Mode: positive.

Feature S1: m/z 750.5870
86.0973/47 = C5H12N+
104.1071/1000 = C5H14NO+
132.1019/309 = C6H14NO2+
184.0736/251
750.5859/750 = C44H80NO8+ (precursor)
-> The ion is C44H80NO8+. (p = 0.93). Eluted at 22.3 min.

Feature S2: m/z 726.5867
81.0706/45 = C6H9+
91.0547/44 = C7H7+
104.1070/976 = C5H14NO+
119.0858/50 = C9H11+
132.1019/337 = C6H14NO2+
184.0728/86
361.2732/206 = C23H37O3+
364.2618/127 = C25H34NO+
724.5257/141
726.5858/1000 = C42H80NO8+ (precursor)
-> Ion C42H80NO8+, likely [M+H]+ of C42H79NO8; structure open. (p = 0.97). Eluted at 22.3 min.

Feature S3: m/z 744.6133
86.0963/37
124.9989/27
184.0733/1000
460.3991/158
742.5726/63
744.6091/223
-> Not annotated. Eluted at 23.5 min.

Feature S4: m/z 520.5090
82.0654/41 = C5H8N+
111.0442/55 = C6H7O2+
137.0596/544 = C8H9O2+
264.2683/1000 = C18H34N+
277.1794/610
282.2788/124 = C18H36NO+
520.5071/306 = C34H66NO2+ (precursor)
-> The ion is C34H66NO2+. Likely class: Sphingolipids. (p = 0.99). Eluted at 22.2 min.

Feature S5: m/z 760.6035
85.0287/39
101.0712/222
144.1017/40
184.0735/1000
236.1500/232 = C10H22NO5+
480.3693/44 = C28H50NO5+
498.3799/202 = C28H52NO6+
758.6261/56
760.6046/489 = C46H82NO7+ (precursor)
-> Fragments are those of a DGTS or DGTA betaine lipid. Mass fits DGTS 36:4, C46H81NO7, as [M+H]+. Eluted at 22.6 min.

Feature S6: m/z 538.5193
82.0649/34
95.0855/25
252.2687/92 = C17H34N+
256.2633/23
264.2681/1000 = C18H34N+
282.2789/120 = C18H36NO+
502.4940/26
520.5070/249 = C34H66NO2+
-> Level 3: Cer 18:1;O2/16:0 | C34H67NO3 | [M+H]+. Double-bond positions are not determined. Eluted at 22.4 min.

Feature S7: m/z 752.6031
86.0964/24
104.1069/844 = C5H14NO+
105.1105/35
132.1019/246 = C6H14NO2+
178.1074/57 = C7H16NO4+
361.2745/36 = C23H37O3+
392.2944/18
750.5861/40
752.6003/1000 = C44H82NO8+ (precursor)
-> Best ion formula, uncertain: C44H82NO8+. Eluted at 22.6 min.

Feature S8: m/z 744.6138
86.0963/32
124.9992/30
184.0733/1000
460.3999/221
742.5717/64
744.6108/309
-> Not annotated. Eluted at 23.5 min.

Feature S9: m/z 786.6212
86.0961/37
144.1013/41 = C7H14NO2+
184.0732/1000
236.1497/192 = C10H22NO5+
498.3784/232 = C28H52NO6+
524.3947/99 = C30H54NO6+
784.5852/77
786.6201/699 = C48H84NO7+ (precursor)
-> Fragments are those of a DGTS or DGTA betaine lipid. Mass fits DGTS 38:5, C48H83NO7, as [M+H]+. Sum composition; the individual chains are not resolved. Eluted at 22.6 min.

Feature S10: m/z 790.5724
86.0966/65 = C5H12N+
184.0734/1000
790.5715/101 = C44H82NNaO7P+ (precursor)
-> The ion is C44H82NNaO7P+. Likely class: Glycerophospholipids. Another ion of the same compound would help confirm this. (p = 0.94). Eluted at 23.9 min.

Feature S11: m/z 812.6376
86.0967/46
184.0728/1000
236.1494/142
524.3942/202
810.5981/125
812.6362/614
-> Unassigned. Eluted at 23.0 min.

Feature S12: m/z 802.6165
104.1070/1000 = C5H14NO+
132.1017/333 = C6H14NO2+
178.1075/68 = C7H16NO4+
184.0731/93
472.3650/23
800.6010/604
802.6152/795 = C48H84NO8+ (precursor)
-> Ion C48H84NO8+, likely [M+H]+ of C48H83NO8; structure open. (p = 0.96). Eluted at 22.2 min.

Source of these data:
Species: Orbicella faveolata
Acquired on: impact II
Preparation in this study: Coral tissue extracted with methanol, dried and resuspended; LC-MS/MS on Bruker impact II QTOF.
Time: Fall
Health: healthy (SCTLD absent)
Material: coral tissue extract
Setting: ECA
Treatment: amoxicillin and epoxy
Project: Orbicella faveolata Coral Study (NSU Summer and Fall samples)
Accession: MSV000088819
